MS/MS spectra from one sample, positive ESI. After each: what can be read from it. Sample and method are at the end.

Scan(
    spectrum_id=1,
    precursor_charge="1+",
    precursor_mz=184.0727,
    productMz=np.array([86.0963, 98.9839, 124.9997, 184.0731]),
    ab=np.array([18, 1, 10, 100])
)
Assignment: Ion formula C5H15NO4P+; adduct and structure open. May be an in-source fragment.
Fragment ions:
- 86.0963 C5H12N+
- 124.9997 C2H6O4P+
- 184.0731 C5H15NO4P+ (precursor)

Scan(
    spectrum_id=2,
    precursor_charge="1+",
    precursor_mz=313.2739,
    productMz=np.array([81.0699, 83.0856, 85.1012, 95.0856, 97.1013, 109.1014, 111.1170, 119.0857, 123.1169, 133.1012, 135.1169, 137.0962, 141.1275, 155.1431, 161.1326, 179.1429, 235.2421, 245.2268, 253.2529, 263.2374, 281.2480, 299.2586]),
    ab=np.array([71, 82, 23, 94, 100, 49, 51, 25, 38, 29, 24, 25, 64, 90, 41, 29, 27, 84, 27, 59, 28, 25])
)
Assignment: Ion formula C19H37O3+; adduct and structure open. Likely class: Fatty Acyls.
Fragment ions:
- 81.0699 C6H9+
- 83.0856 C6H11+
- 85.1012 C6H13+
- 95.0856 C7H11+
- 97.1013 C7H13+
- 109.1014 C8H13+
- 111.1170 C8H15+
- 119.0857 C9H11+
- 123.1169 C9H15+
- 133.1012 C10H13+
- 135.1169 C10H15+
- 137.0962 C9H13O+
- 141.1275 C9H17O+
- 155.1431 C10H19O+
- 161.1326 C12H17+
- 235.2421 C17H31+
- 245.2268 C18H29+
- 253.2529 C17H33O+
- 263.2374 C18H31O+
- 281.2480 C18H33O2+
- 299.2586 C18H35O3+

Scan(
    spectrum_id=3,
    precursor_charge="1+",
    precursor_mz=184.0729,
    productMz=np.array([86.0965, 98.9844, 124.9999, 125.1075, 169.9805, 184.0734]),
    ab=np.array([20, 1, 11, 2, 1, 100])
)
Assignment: Ion formula C5H15NO4P+; adduct and structure open. Likely class: Organic phosphoric acids and derivatives. May be an in-source fragment.
Fragment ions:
- 86.0965 C5H12N+
- 124.9999 C2H6O4P+
- 184.0734 C5H15NO4P+ (precursor)

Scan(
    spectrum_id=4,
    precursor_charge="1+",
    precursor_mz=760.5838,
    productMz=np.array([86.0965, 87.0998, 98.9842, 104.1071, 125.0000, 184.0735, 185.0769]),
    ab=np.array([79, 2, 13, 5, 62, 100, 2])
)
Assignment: Lipid: PC 34:1 (C42H82NO8P, [M+H]+).
Fragment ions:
- 86.0965 C5H12N+
- 98.9842 H4O4P+
- 104.1071 C5H14NO+
- 125.0000 C2H6O4P+
- 184.0735 C5H15NO4P+

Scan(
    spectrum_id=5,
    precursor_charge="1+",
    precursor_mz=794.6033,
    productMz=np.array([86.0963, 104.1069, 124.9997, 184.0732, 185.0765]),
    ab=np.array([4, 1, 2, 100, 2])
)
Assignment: Level 3: PC O-38:5 | C46H84NO7P | [M+H]+.
Fragment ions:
- 86.0963 C5H12N+
- 184.0732 C5H15NO4P+

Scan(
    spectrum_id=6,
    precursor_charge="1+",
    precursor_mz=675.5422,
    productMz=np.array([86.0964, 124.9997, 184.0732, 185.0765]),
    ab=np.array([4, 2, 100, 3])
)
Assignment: Likely formula C37H75N2O6P ([M+H]+, ion C37H76N2O6P+).
Fragment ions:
- 184.0732 C5H15NO4P+

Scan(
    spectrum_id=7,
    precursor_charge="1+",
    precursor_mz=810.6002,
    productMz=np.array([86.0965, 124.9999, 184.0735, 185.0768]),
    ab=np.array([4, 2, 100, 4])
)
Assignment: Likely formula C46H84NO8P ([M+H]+, ion C46H85NO8P+). Likely class: Glycerophospholipids.
Fragment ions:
- 184.0735 C5H15NO4P+

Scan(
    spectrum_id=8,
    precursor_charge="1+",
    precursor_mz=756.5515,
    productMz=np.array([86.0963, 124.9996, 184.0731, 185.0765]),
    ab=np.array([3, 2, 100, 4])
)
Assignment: Likely formula C42H78NO8P ([M+H]+, ion C42H79NO8P+). Likely class: Glycerophospholipids.
Fragment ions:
- 184.0731 C5H15NO4P+

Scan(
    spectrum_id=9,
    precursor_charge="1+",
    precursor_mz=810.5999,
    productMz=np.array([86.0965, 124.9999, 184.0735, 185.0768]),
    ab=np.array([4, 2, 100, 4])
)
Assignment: Likely formula C46H84NO8P ([M+H]+, ion C46H85NO8P+). Likely class: Glycerophospholipids.
Fragment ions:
- 86.0965 C5H12N+
- 184.0735 C5H15NO4P+

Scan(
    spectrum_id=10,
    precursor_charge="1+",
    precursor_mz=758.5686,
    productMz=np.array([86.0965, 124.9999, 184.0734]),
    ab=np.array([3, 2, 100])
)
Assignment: [M+H]+ of PC 34:2, C42H80NO8P.
Fragment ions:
- 184.0734 C5H15NO4P+

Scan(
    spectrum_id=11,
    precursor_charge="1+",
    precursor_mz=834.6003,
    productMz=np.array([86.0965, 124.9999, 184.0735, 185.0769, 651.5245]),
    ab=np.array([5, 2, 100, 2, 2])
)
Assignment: Level 3: PC 40:6 | C48H84NO8P | [M+H]+.
Fragment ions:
- 86.0965 C5H12N+
- 184.0735 C5H15NO4P+

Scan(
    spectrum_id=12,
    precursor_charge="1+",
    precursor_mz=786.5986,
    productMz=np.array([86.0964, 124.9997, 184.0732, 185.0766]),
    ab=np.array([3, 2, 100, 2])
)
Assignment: Ion formula C44H85NO8P+; adduct and structure open. Likely class: Glycerophospholipids.
Fragment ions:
- 184.0732 C5H15NO4P+

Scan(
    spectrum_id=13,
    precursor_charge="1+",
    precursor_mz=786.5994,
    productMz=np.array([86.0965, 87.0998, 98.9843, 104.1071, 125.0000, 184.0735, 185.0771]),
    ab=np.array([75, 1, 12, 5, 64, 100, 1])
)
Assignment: Level 3: PC 36:2 | C44H84NO8P | [M+H]+.
Fragment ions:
- 86.0965 C5H12N+
- 98.9843 H4O4P+
- 104.1071 C5H14NO+
- 125.0000 C2H6O4P+
- 184.0735 C5H15NO4P+

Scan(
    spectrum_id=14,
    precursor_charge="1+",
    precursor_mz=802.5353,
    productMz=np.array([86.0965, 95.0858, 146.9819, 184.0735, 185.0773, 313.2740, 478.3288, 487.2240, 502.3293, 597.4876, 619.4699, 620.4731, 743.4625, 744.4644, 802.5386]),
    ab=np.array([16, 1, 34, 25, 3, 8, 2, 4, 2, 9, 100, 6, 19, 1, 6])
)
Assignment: Likely formula C44H78NO8P ([M+Na]+, ion C44H78NNaO8P+). Likely class: Glycerophospholipids.
Fragment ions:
- 86.0965 C5H12N+
- 146.9819 C2H5NaO4P+
- 313.2740 C19H37O3+
- 743.4625 C41H69NaO8P+
- 802.5386 C44H78NNaO8P+ (precursor)

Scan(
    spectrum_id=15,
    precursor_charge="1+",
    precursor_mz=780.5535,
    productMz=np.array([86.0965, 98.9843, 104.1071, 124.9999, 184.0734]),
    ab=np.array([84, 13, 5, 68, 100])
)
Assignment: PC 36:5, C44H78NO8P, [M+H]+; phosphatidylcholine by its class-specific fragments.
Fragment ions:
- 86.0965 C5H12N+
- 98.9843 H4O4P+
- 104.1071 C5H14NO+
- 124.9999 C2H6O4P+
- 184.0734 C5H15NO4P+

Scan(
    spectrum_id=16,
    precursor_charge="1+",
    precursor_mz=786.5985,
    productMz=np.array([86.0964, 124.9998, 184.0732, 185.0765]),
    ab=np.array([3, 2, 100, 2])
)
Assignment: Ion formula C44H85NO8P+; adduct and structure open. Likely class: Glycerophospholipids.
Fragment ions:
- 184.0732 C5H15NO4P+

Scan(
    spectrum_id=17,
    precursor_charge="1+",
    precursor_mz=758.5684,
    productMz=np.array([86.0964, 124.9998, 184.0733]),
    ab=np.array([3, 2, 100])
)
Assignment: [M+H]+ of PC 34:2, C42H80NO8P.
Fragment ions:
- 184.0733 C5H15NO4P+

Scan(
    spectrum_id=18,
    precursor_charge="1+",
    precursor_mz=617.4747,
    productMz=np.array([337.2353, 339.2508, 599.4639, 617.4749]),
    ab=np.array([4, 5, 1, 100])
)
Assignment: Ion formula C36H66NaO6+; adduct and structure open.
Fragment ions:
- 337.2353 C18H34NaO4+
- 339.2508 C18H36NaO4+
- 599.4639 C36H64NaO5+
- 617.4749 C36H66NaO6+ (precursor)

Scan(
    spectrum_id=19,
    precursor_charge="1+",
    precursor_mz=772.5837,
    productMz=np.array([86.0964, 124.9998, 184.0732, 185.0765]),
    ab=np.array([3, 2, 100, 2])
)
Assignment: Likely formula C43H82NO8P ([M+H]+, ion C43H83NO8P+). Likely class: Glycerophospholipids.
Fragment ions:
- 184.0732 C5H15NO4P+

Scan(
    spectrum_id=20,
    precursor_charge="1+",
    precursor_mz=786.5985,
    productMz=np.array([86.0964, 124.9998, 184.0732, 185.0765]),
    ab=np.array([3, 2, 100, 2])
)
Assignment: Ion formula C44H85NO8P+; adduct and structure open. Likely class: Glycerophospholipids.
Fragment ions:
- 184.0732 C5H15NO4P+

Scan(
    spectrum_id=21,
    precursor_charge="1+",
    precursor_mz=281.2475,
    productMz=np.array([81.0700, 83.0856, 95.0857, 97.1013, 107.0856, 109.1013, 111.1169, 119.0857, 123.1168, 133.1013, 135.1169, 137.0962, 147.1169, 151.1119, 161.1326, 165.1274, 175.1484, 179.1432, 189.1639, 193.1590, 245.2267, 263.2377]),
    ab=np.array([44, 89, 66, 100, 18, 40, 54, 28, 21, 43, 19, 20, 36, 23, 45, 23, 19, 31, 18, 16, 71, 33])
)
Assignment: Ion formula C18H33O2+; adduct and structure open. Likely class: Fatty Acyls.
Fragment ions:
- 81.0700 C6H9+
- 83.0856 C6H11+
- 95.0857 C7H11+
- 97.1013 C7H13+
- 107.0856 C8H11+
- 109.1013 C8H13+
- 111.1169 C8H15+
- 119.0857 C9H11+
- 123.1168 C9H15+
- 133.1013 C10H13+
- 135.1169 C10H15+
- 137.0962 C9H13O+
- 147.1169 C11H15+
- 151.1119 C10H15O+
- 165.1274 C11H17O+
- 179.1432 C12H19O+
- 193.1590 C13H21O+
- 245.2267 C18H29+
- 263.2377 C18H31O+

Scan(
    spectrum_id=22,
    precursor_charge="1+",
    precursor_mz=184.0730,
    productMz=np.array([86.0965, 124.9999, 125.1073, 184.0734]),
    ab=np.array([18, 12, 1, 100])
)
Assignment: Ion formula C5H15NO4P+; adduct and structure open. Likely class: Organic phosphoric acids and derivatives. May be an in-source fragment.
Fragment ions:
- 86.0965 C5H12N+
- 124.9999 C2H6O4P+
- 184.0734 C5H15NO4P+ (precursor)

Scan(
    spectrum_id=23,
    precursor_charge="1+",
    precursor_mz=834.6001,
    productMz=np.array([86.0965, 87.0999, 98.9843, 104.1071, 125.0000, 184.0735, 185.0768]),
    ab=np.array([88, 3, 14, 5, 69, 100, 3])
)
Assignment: phosphatidylcholine; PC 40:6; C48H84NO8P; [M+H]+.
Fragment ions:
- 86.0965 C5H12N+
- 98.9843 H4O4P+
- 104.1071 C5H14NO+
- 125.0000 C2H6O4P+
- 184.0735 C5H15NO4P+

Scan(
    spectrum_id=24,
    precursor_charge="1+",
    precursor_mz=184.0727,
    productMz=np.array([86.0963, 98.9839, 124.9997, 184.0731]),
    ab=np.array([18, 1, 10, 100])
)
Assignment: Ion formula C5H15NO4P+; adduct and structure open. May be an in-source fragment.
Fragment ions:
- 86.0963 C5H12N+
- 124.9997 C2H6O4P+
- 184.0731 C5H15NO4P+ (precursor)

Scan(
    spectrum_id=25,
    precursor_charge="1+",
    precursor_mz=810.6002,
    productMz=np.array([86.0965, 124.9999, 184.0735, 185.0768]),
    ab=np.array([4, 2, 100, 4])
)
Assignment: Likely formula C46H84NO8P ([M+H]+, ion C46H85NO8P+). Likely class: Glycerophospholipids.
Fragment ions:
- 184.0735 C5H15NO4P+
